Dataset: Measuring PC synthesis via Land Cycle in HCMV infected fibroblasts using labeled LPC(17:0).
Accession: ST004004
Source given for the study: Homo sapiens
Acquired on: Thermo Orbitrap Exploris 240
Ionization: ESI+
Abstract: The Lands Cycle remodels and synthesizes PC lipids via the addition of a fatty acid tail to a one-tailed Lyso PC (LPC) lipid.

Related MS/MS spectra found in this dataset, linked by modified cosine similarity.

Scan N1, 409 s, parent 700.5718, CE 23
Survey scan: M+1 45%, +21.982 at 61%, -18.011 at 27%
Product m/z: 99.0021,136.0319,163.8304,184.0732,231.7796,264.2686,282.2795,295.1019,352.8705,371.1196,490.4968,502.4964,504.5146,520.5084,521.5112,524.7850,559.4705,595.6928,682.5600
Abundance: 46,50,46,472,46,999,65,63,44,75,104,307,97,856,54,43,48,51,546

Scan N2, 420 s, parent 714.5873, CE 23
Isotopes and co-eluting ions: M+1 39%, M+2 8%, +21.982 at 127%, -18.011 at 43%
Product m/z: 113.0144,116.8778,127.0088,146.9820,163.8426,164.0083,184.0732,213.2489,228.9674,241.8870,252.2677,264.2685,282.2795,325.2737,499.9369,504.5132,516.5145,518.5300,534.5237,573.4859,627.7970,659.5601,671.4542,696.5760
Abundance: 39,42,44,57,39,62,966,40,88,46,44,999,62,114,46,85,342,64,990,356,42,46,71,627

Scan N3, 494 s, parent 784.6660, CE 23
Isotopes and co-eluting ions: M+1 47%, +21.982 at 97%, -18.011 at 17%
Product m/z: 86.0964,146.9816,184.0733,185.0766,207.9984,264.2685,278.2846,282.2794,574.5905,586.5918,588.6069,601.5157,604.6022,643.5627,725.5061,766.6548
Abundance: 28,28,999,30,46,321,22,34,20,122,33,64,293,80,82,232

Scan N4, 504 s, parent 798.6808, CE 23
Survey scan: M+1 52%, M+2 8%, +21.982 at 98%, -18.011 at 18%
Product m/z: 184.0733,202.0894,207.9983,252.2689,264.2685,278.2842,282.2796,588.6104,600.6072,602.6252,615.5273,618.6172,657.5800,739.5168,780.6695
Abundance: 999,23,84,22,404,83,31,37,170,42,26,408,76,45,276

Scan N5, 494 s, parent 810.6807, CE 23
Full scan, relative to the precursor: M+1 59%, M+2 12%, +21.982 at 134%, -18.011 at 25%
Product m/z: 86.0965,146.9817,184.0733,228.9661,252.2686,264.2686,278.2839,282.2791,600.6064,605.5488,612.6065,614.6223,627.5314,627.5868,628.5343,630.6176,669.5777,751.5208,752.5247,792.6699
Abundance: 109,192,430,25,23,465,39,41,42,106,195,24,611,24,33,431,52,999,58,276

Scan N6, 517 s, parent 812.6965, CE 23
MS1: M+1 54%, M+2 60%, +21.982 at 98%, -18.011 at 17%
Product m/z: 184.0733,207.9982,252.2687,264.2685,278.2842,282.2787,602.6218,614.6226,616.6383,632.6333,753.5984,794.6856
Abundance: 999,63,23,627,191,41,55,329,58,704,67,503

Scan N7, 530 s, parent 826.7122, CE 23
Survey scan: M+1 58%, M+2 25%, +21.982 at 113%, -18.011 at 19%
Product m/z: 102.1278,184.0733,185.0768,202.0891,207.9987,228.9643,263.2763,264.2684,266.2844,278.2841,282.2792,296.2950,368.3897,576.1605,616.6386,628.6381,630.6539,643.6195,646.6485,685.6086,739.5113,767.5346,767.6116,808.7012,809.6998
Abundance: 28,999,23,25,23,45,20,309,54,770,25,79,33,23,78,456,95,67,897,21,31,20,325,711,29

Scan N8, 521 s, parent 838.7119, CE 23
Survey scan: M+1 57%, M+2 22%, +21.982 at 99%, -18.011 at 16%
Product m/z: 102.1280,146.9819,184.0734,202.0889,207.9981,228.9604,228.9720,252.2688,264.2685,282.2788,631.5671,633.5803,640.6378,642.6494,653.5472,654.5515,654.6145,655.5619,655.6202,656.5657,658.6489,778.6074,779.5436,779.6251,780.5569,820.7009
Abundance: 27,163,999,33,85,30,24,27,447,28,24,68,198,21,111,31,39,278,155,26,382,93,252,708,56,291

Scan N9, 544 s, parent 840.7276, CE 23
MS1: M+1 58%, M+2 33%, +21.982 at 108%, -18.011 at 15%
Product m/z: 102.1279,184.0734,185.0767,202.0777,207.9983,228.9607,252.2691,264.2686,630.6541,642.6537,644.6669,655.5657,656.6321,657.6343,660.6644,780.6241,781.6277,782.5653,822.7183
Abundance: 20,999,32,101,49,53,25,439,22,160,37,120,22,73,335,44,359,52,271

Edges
N4 = N3 +CH2 (14.0148)
N6 = N4 +CH2 (14.0157)
N4 = N2 +C6H12 (84.0935)
N7 = N4 +C2H4 (28.0314)
N4 = N1 +C7H14 (98.1090)
N9 = N4 +C3H6 (42.0468)
N5 = N4 +C (11.9999)
N8 = N3 +C4H6 (54.0459)

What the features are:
N4: Fragment formulas: 780.6695 C47H90NO7+, 618.6172 C41H80NO2+, 264.2685 C18H34N+. HexCer 18:1;O2/23:0, C47H91NO8, [M+H]+; hexosylceramide by its class-specific fragments.
N3: Assigned ions: 766.6548 C46H88NO7+, 604.6022 C40H78NO2+, 586.5918 C40H76NO+, 264.2685 C18H34N+. Lipid: HexCer 18:1;O2/22:0 (C46H89NO8, [M+H]+).
N6: Main product ions: 794.6856 C48H92NO7+, 632.6333 C42H82NO2+, 264.2685 C18H34N+. hexosylceramide; HexCer 42:1;O2; C48H93NO8; [M+H]+. Only the total of carbons and double bonds is known.
N2: Fragment formulas: 534.5237 C35H68NO2+, 264.2685 C18H34N+. Lipid: HexCer 18:1;O2/17:0 (C41H79NO8, [M+H]+).
N7: Fragments are those of a hexosylceramide. Mass fits HexCer 43:1;O2, C49H95NO8, as [M+H]+.
N1: Head-group and chain ions give hexosylceramide: HexCer 18:1;O2/16:0, C40H77NO8, [M+H]+. Double-bond positions are not determined.
N9: hexosylceramide; HexCer 18:1;O2/26:0; C50H97NO8; [M+H]+.
N5: Head-group and chain ions give hexosylceramide: HexCer 18:1;O2/24:1, C48H91NO8, [M+H]+.
N8: Fragment formulas: 658.6489 C44H84NO2+, 264.2685 C18H34N+. Level 3: HexCer 18:1;O2/26:1 | C50H95NO8 | [M+H]+.
